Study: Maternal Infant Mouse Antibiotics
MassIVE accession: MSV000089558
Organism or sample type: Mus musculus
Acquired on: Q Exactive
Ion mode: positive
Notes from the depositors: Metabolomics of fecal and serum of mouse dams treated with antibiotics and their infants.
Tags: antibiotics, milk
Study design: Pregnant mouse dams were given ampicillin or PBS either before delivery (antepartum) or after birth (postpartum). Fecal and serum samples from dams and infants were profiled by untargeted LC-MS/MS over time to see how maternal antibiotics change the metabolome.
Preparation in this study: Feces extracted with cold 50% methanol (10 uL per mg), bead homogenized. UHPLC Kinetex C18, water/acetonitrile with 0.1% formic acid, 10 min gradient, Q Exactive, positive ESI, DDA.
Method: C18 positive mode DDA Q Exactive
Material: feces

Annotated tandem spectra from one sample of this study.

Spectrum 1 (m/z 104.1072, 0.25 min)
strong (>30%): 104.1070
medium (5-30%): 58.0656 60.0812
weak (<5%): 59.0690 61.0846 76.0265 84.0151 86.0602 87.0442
Composition C5H14NO+; not identified further. Class: Organonitrogen compounds. Possibly formed in the source.
Assigned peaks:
58.0656 C3H8N+ loss of C2H6O
60.0812 C3H10N+ loss of C2H4O
104.1070 C5H14NO+ (precursor)

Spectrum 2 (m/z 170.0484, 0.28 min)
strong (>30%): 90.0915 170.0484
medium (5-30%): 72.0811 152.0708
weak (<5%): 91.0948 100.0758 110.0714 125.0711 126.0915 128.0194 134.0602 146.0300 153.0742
C4H12NO4S+; most likely C4H11NO4S as [M+H]+. No structure assigned. Class: Organic sulfuric acids and derivatives.
Assigned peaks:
72.0811 C4H10N+ loss of H2O4S
90.0915 C4H12NO+ loss of SO3
170.0484 C4H12NO4S+ (precursor)

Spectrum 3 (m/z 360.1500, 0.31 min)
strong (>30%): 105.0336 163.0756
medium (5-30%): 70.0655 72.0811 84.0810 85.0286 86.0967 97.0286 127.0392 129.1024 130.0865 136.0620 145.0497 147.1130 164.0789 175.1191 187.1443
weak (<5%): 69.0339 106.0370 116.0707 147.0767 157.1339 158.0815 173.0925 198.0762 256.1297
C12H26NO11+; most likely C12H22O11 as [M+NH4]+. No structure assigned.
Assigned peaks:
85.0286 C4H5O2+
97.0286 C5H5O2+
105.0336 C7H5O+
127.0392 C6H7O3+
145.0497 C6H9O4+
163.0756 C10H11O2+

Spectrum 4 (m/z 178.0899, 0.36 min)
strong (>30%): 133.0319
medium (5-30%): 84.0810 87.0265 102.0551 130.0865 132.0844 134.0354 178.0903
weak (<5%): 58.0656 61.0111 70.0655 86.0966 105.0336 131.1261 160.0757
C7H16NO2S+; most likely C7H15NO2S as [M+H]+. No structure assigned. Class: Carboxylic acids and derivatives.
Candidates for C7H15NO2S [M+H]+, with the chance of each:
2-(dimethylamino)-4-methylsulfanylbutanoic acid, CSCCC(C(=O)O)N(C)C: 0.35
2-(ethylamino)-4-methylsulfanylbutanoic acid, CCNC(CCSC)C(=O)O: 0.06
other: 0.59
Assigned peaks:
58.0656 C3H8N+
61.0111 C2H5S+
84.0810 C5H10N+ loss of C2H6O2S
87.0265 C4H7S+ loss of C3H9NO2
102.0551 C4H8NO2+ loss of C3H8S
130.0865 C6H12NO2+ loss of CH4S
132.0844 C6H14NS+ loss of CH2O2
133.0319 C5H9O2S+ loss of C2H7N
178.0903 C7H16NO2S+ (precursor)

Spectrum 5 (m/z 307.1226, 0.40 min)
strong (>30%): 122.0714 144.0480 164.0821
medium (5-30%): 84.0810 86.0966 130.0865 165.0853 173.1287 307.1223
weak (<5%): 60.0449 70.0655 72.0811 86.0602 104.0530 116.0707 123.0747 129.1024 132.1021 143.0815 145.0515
C14H19N4O2S+; most likely C14H19N4O2S as [M]+. No structure assigned.
Candidates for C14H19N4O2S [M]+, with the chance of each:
CC(=O)Nc1nc(C)ncc1C[n+]1csc(CCO)c1C (in silico): 0.20
CC(=O)OCCc1sc[n+](Cc2cnc(C)nc2N)c1C: 0.07
other: 0.73
Assigned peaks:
84.0810 C5H10N+
86.0966 C5H12N+
122.0714 C6H8N3+
130.0865 C6H12NO2+
144.0480 C6H10NOS+
164.0821 C8H10N3O+
307.1223 C14H19N4O2S+ (precursor)

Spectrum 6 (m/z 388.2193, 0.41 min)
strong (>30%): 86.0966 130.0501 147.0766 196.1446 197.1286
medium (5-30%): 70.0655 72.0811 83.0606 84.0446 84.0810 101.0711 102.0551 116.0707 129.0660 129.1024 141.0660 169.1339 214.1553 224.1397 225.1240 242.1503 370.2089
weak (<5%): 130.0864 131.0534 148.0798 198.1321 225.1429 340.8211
C16H30N5O6+; most likely C16H29N5O6 as [M+H]+. No structure assigned. Class: Polypeptides.
Candidates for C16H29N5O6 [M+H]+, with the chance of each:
Gln-Leu-Gln, CC(C)CC(NC(=O)C(N)CCC(N)=O)C(=O)NC(CCC(N)=O)C(=O)O: 0.43
Gln-Ile-Gln, CCC(C)C(NC(=O)C(N)CCC(N)=O)C(=O)NC(CCC(N)=O)C(=O)O: 0.06
other: 0.51
Assigned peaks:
70.0655 C4H8N+
72.0811 C4H10N+
83.0606 C4H7N2+
84.0446 C4H6NO+
84.0810 C5H10N+
86.0966 C5H12N+
101.0711 C4H9N2O+
102.0551 C4H8NO2+
116.0707 C5H10NO2+
129.0660 C5H9N2O2+
129.1024 C6H13N2O+
130.0501 C5H8NO3+
130.0864 C6H12NO2+
141.0660 C6H9N2O2+
147.0766 C5H11N2O3+
169.1339 C9H17N2O+
196.1446 C10H18N3O+
197.1286 C10H17N2O2+
214.1553 C10H20N3O2+
224.1397 C11H18N3O2+
225.1240 C11H17N2O3+
242.1503 C11H20N3O3+
370.2089 C16H28N5O5+ loss of H2O

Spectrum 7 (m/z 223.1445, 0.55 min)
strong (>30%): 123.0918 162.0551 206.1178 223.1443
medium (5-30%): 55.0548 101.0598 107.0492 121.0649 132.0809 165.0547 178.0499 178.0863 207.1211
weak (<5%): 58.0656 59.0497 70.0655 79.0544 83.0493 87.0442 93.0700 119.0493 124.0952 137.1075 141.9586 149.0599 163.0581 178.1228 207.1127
Best ion formula, uncertain: C12H19N2O2+.
Assigned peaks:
55.0548 C4H7+
58.0656 C3H8N+
59.0497 C3H7O+
70.0655 C4H8N+
79.0544 C6H7+
83.0493 C5H7O+
87.0442 C4H7O2+
93.0700 C7H9+
101.0598 C5H9O2+
107.0492 C7H7O+
119.0493 C8H7O+
121.0649 C8H9O+
123.0918 C7H11N2+
132.0809 C9H10N+ loss of C3H9NO2
137.1075 C8H13N2+ loss of C4H6O2
149.0599 C9H9O2+ loss of C3H10N2
178.0863 C10H12NO2+ loss of C2H7N
178.1228 C11H16NO+ loss of CH3NO
206.1178 C12H16NO2+ loss of NH3
207.1127 C11H15N2O2+ loss of CH4
223.1443 C12H19N2O2+ (precursor)

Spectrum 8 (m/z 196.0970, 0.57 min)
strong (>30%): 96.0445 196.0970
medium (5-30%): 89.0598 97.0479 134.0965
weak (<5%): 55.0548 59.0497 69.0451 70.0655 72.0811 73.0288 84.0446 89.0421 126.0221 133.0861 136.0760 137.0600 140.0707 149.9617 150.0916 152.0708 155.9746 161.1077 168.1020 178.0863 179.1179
Composition C10H14NO3+; not identified further.
Assigned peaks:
59.0497 C3H7O+
89.0598 C4H9O2+
96.0445 C5H6NO+
134.0965 C9H12N+ loss of CH2O3
137.0600 C8H9O2+ loss of C2H5NO
140.0707 C7H10NO2+ loss of C3H4O
168.1020 C9H14NO2+ loss of CO
178.0863 C10H12NO2+ loss of H2O
196.0970 C10H14NO3+ (precursor)

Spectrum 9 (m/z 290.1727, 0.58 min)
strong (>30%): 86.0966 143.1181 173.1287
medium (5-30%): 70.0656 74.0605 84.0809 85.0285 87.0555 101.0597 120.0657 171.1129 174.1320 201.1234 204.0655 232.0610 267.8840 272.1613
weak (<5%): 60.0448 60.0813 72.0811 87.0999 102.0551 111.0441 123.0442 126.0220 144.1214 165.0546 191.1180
C12H24N3O5+; most likely C12H23N3O5 as [M+H]+. No structure assigned. Class: Carboxylic acids and derivatives.
Candidates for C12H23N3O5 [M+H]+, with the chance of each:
Leu-Ser-Ala, CC(C)CC(N)C(=O)NC(CO)C(=O)NC(C)C(=O)O: 0.08
Ser-Leu-Ala, CC(C)CC(NC(=O)C(N)CO)C(=O)NC(C)C(=O)O: 0.07
Gly-Leu-Thr, CC(C)CC(NC(=O)CN)C(=O)NC(C(=O)O)C(C)O: 0.06
other: 0.79
Assigned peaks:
60.0448 C2H6NO+
60.0813 C3H10N+
70.0656 C4H8N+
74.0605 C3H8NO+
84.0809 C5H10N+
85.0285 C4H5O2+
86.0966 C5H12N+
87.0555 C3H7N2O+
101.0597 C5H9O2+
111.0441 C6H7O2+
120.0657 C4H10NO3+
123.0442 C7H7O2+
143.1181 C7H15N2O+
165.0546 C9H9O3+
171.1129 C8H15N2O2+
173.1287 C8H17N2O2+
201.1234 C9H17N2O3+ loss of C3H7NO2
272.1613 C12H22N3O4+ loss of H2O

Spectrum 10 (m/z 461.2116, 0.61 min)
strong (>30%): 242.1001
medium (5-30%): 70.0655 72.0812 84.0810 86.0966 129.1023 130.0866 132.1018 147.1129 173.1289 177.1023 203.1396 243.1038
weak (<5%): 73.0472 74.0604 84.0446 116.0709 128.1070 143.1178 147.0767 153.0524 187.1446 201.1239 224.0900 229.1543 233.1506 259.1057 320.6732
Composition C18H34N2NaO10+; not identified further.
Assigned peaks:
70.0655 C4H8N+
72.0812 C4H10N+
74.0604 C3H8NO+
84.0446 C4H6NO+
84.0810 C5H10N+
86.0966 C5H12N+
129.1023 C6H13N2O+
130.0866 C6H12NO2+
132.1018 C6H14NO2+
147.1129 C6H15N2O2+
153.0524 C6H10NaO3+
173.1289 C8H17N2O2+
177.1023 C10H13N2O+
201.1239 C9H17N2O3+
203.1396 C9H19N2O3+
224.0900 C9H15NNaO4+
229.1543 C11H21N2O3+
242.1001 C9H17NNaO5+

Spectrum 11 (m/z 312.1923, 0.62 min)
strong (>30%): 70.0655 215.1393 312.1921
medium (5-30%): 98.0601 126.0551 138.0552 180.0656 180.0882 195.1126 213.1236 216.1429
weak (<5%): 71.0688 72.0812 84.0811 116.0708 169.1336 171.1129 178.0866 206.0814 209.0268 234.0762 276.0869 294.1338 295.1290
C15H26N3O4+; most likely C15H25N3O4 as [M+H]+. No structure assigned. Class: Polypeptides.
Candidates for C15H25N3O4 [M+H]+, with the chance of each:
Pro-Pro-Val, CC(C)C(NC(=O)C1CCCN1C(=O)C1CCCN1)C(=O)O: 0.39
Val-pro-pro, CC(C)C(N)C(=O)N1CCCC1C(=O)N1CCCC1C(=O)O: 0.11
Pro-Val-Pro, CC(C)C(NC(=O)C1CCCN1)C(=O)N1CCCC1C(=O)O: 0.07
other: 0.43
Assigned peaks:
70.0655 C4H8N+
98.0601 C5H8NO+
126.0551 C6H8NO2+
138.0552 C7H8NO2+
180.0656 C9H10NO3+
195.1126 C10H15N2O2+
213.1236 C10H17N2O3+ loss of C5H9NO
215.1393 C10H19N2O3+ loss of C5H7NO
312.1921 C15H26N3O4+ (precursor)

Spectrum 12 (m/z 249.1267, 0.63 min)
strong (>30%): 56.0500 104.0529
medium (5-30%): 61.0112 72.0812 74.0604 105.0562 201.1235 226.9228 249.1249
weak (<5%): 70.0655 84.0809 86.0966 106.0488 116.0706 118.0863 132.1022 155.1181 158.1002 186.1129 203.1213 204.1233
met-val, C10H20N2O3S, [M+H]+, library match (level 2). SMILES CSCCC(N)C(=O)NC(C(=O)O)C(C)C. Compound class: Organic acids and derivatives > Carboxylic acids and derivatives.
Assigned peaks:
56.0500 C3H6N+
61.0112 C2H5S+
70.0655 C4H8N+
72.0812 C4H10N+ valine immonium
74.0604 C3H8NO+
84.0809 C5H10N+
86.0966 C5H12N+
104.0529 C4H10NS+ from *C(N)CCSC
116.0706 C5H10NO2+ from *NC(C(=O)O)C(C)C
118.0863 C5H12NO2+ from *NC(C(=O)O)C(C)C
155.1181 C8H15N2O+ loss of C2H6O2S
158.1002 C8H16NS+ loss of C2H5NO3
201.1235 C9H17N2O3+ loss of CH4S
203.1213 C9H19N2OS+ loss of CH2O2
249.1249 C10H21N2O3S+ (precursor)

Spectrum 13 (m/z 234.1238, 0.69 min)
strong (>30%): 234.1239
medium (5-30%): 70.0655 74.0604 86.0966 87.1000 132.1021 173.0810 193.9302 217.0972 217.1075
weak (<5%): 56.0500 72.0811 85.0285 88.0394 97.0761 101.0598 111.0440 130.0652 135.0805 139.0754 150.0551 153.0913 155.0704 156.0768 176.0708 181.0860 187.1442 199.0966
C12H16N3O2+; most likely C12H15N3O2 as [M+H]+. No structure assigned.
Assigned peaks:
56.0500 C3H6N+
70.0655 C4H8N+
72.0811 C4H10N+
74.0604 C3H8NO+
85.0285 C4H5O2+
86.0966 C5H12N+
88.0394 C3H6NO2+
97.0761 C5H9N2+
101.0598 C5H9O2+
111.0440 C6H7O2+
130.0652 C9H8N+
135.0805 C9H11O+ loss of C3H5N3O
139.0754 C8H11O2+ loss of C4H5N3
150.0551 C8H8NO2+ loss of C4H8N2
153.0913 C9H13O2+ loss of C3H3N3
156.0768 C6H10N3O2+ loss of C6H6
176.0708 C10H10NO2+ loss of C2H6N2
217.0972 C12H13N2O2+ loss of NH3
234.1239 C12H16N3O2+ (precursor)

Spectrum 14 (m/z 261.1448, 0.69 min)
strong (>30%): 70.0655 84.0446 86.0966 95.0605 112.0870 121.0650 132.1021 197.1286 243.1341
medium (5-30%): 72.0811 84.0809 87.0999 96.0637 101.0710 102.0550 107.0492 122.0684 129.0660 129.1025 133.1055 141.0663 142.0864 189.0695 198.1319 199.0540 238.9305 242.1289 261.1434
C11H21N2O5+; most likely C11H20N2O5 as [M+H]+. No structure assigned. Class: Carboxylic acids and derivatives.
Candidates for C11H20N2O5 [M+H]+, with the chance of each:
Glu-Leu, CC(C)CC(NC(=O)C(N)CCC(=O)O)C(=O)O: 0.18
glutamylisoleucine, CCC(C)C(NC(=O)C(N)CCC(=O)O)C(=O)O: 0.10
other: 0.72
Assigned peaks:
70.0655 C4H8N+
72.0811 C4H10N+
84.0446 C4H6NO+
84.0809 C5H10N+
86.0966 C5H12N+
95.0605 C5H7N2+
101.0710 C4H9N2O+
102.0550 C4H8NO2+
107.0492 C7H7O+
121.0650 C8H9O+
129.0660 C5H9N2O2+
129.1025 C6H13N2O+
132.1021 C6H14NO2+
141.0663 C6H9N2O2+
142.0864 C7H12NO2+
197.1286 C10H17N2O2+ loss of CH2O2 + H2O
243.1341 C11H19N2O4+ loss of H2O
261.1434 C11H21N2O5+ (precursor)

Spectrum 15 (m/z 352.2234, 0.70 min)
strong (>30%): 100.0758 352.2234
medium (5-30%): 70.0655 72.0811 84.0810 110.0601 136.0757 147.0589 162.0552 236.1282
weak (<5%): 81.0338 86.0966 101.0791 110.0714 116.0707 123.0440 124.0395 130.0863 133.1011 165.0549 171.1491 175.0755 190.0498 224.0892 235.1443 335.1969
C18H30N3O4+; most likely C18H29N3O4 as [M+H]+. No structure assigned. Class: Phenols.
Candidates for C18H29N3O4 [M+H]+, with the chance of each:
CC(=O)NCCCNCCCCNC(=O)CCc1ccc(O)c(O)c1 (in silico): 0.19
other: 0.81
Assigned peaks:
70.0655 C4H8N+
72.0811 C4H10N+
84.0810 C5H10N+
100.0758 C5H10NO+
110.0601 C6H8NO+
124.0395 C6H6NO2+
136.0757 C8H10NO+
162.0552 C9H8NO2+
175.0755 C11H11O2+
236.1282 C13H18NO3+
352.2234 C18H30N3O4+ (precursor)

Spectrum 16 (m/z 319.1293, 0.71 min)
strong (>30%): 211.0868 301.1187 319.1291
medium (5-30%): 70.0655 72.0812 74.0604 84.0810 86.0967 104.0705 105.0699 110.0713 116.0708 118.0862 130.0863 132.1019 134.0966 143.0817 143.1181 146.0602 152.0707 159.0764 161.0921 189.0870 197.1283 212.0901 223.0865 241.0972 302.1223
C16H19N2O5+; most likely C16H18N2O5 as [M+H]+. No structure assigned.
Candidates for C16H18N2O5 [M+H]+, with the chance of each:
1-(9H-pyrido[3,4-b]indol-1-yl)pentane-1,2,3,4,5-pentol, OCC(O)C(O)C(O)C(O)c1nccc2c1[nH]c1ccccc12 (in silico): 0.11
OCc1cc2c([nH]c3ccccc32)c(C(O)C(O)C(O)CO)n1: 0.06
1-(1H-perimidin-2-yl)pentane-1,2,3,4,5-pentol, OCC(O)C(O)C(O)C(O)C1=Nc2cccc3cccc(c23)N1: 0.04
other: 0.79
Assigned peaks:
70.0655 C4H8N+
72.0812 C4H10N+
74.0604 C3H8NO+
84.0810 C5H10N+
86.0967 C5H12N+
104.0705 C4H10NO2+
105.0699 C8H9+
116.0708 C5H10NO2+
118.0862 C5H12NO2+
130.0863 C6H12NO2+
132.1019 C6H14NO2+
134.0966 C9H12N+
143.0817 C6H11N2O2+
146.0602 C9H8NO+
152.0707 C8H10NO2+
159.0764 C6H11N2O3+
161.0921 C6H13N2O3+
189.0870 C7H13N2O4+
211.0868 C13H11N2O+
223.0865 C14H11N2O+ loss of C2H8O4
241.0972 C14H13N2O2+ loss of C2H6O3
301.1187 C16H17N2O4+ loss of H2O
319.1291 C16H19N2O5+ (precursor)

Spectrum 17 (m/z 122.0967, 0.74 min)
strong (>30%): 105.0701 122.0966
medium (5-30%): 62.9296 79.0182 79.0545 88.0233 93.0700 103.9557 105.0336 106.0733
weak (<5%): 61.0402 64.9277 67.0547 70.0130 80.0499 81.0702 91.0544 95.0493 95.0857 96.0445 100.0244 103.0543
Composition C8H12N+; not identified further.
Assigned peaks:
79.0545 C6H7+ loss of C2H5N
93.0700 C7H9+ loss of CH3N
95.0857 C7H11+ loss of HCN
105.0701 C8H9+ loss of NH3
122.0966 C8H12N+ (precursor)

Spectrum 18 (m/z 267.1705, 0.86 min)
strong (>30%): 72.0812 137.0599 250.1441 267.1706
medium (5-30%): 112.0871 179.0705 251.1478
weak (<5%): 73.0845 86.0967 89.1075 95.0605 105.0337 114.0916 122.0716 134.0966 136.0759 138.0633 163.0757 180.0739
Composition C14H23N2O3+; not identified further. Class: Phenols.
Assigned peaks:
72.0812 C4H10N+
89.1075 C4H13N2+
105.0337 C7H5O+
137.0599 C8H9O2+
163.0757 C10H11O2+
179.0705 C10H11O3+ loss of C4H12N2
250.1441 C14H20NO3+ loss of NH3
267.1706 C14H23N2O3+ (precursor)

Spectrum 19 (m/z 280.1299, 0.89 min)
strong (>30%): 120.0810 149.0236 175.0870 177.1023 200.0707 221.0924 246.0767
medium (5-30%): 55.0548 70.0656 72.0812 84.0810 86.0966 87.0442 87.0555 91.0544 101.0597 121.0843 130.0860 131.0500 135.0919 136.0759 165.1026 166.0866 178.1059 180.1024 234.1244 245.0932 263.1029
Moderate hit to asparaginyl-phenylalanine, NC(=O)CC(N)C(=O)NC(Cc1ccccc1)C(=O)O; C13H17N3O4 as [M+H]+. The formula is firmer than the structure. Compound class: Carboxylic acids and derivatives.
Assigned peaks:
70.0656 C4H8N+
72.0812 C4H10N+
84.0810 C5H10N+
86.0966 C5H12N+
87.0555 C3H7N2O+
91.0544 C7H7+
120.0810 C8H10N+
130.0860 C6H12NO2+
131.0500 C9H7O+
149.0236 C8H5O3+
166.0866 C9H12NO2+
175.0870 C10H11N2O+
177.1023 C10H13N2O+
200.0707 C12H10NO2+ loss of CH8N2O2
221.0924 C11H13N2O3+ loss of C2H5NO
234.1244 C12H16N3O2+ loss of CH2O2
245.0932 C13H13N2O3+ loss of H2O + NH3
263.1029 C13H15N2O4+ loss of NH3

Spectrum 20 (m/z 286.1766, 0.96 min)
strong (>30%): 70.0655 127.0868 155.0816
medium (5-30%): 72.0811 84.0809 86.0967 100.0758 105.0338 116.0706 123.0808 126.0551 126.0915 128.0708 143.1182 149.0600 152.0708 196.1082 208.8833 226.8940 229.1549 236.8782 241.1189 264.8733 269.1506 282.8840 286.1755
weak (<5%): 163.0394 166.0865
C13H24N3O4+; most likely C13H23N3O4 as [M+H]+. No structure assigned.
Candidates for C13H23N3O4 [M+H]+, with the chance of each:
Gly-Pro-Ile, CCC(C)C(NC(=O)C1CCCN1C(=O)CN)C(=O)O: 0.15
Gly-Pro-Leu, CC(C)CC(NC(=O)C1CCCN1C(=O)CN)C(=O)O: 0.10
other: 0.75
Assigned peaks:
70.0655 C4H8N+
72.0811 C4H10N+
84.0809 C5H10N+
86.0967 C5H12N+
100.0758 C5H10NO+
105.0338 C7H5O+
116.0706 C5H10NO2+
123.0808 C8H11O+
126.0551 C6H8NO2+
126.0915 C7H12NO+
127.0868 C6H11N2O+
128.0708 C6H10NO2+
143.1182 C7H15N2O+
149.0600 C9H9O2+
152.0708 C8H10NO2+
155.0816 C7H11N2O2+
166.0865 C9H12NO2+
196.1082 C9H14N3O2+ loss of C4H10O2
229.1549 C11H21N2O3+ loss of C2H3NO
241.1189 C11H17N2O4+ loss of C2H7N
269.1506 C13H21N2O4+ loss of NH3
286.1755 C13H24N3O4+ (precursor)

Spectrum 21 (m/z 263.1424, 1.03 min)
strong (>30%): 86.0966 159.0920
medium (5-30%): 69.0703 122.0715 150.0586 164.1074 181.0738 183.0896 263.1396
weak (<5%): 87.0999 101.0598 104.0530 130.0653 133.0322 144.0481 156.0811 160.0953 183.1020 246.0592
[M+H]+ of C11H22N2O3S. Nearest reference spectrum H-Ile-Met-OH, CCC(C)C(N)C(=O)NC(CCSC)C(=O)O; the fit is partial, so an isomer is as likely.
Assigned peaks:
69.0703 C5H9+
86.0966 C5H12N+
104.0530 C4H10NS+
133.0322 C5H9O2S+
144.0481 C6H10NOS+
150.0586 C5H12NO2S+
263.1396 C11H23N2O3S+ (precursor)

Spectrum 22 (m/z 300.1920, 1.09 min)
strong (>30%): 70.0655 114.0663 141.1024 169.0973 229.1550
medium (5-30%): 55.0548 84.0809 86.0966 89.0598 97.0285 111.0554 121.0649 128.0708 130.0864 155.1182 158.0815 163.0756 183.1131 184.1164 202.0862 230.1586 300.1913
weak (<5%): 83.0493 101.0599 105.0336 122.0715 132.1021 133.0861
C14H26N3O4+; most likely C14H25N3O4 as [M+H]+. No structure assigned.
Candidates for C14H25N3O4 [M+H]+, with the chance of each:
Ala-Pro-Ile, CCC(C)C(NC(=O)C1CCCN1C(=O)C(C)N)C(=O)O: 0.08
Ala-Pro-Leu, CC(C)CC(NC(=O)C1CCCN1C(=O)C(C)N)C(=O)O: 0.03
other: 0.89
Assigned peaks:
55.0548 C4H7+
70.0655 C4H8N+
83.0493 C5H7O+
84.0809 C5H10N+
86.0966 C5H12N+
97.0285 C5H5O2+
101.0599 C5H9O2+
105.0336 C7H5O+
111.0554 C5H7N2O+
114.0663 C4H8N3O+
121.0649 C8H9O+
122.0715 C6H8N3+
128.0708 C6H10NO2+
130.0864 C6H12NO2+
132.1021 C6H14NO2+
141.1024 C7H13N2O+
155.1182 C8H15N2O+
158.0815 C7H12NO3+
163.0756 C10H11O2+
169.0973 C8H13N2O2+
183.1131 C9H15N2O2+
229.1550 C11H21N2O3+ loss of C3H5NO
300.1913 C14H26N3O4+ (precursor)
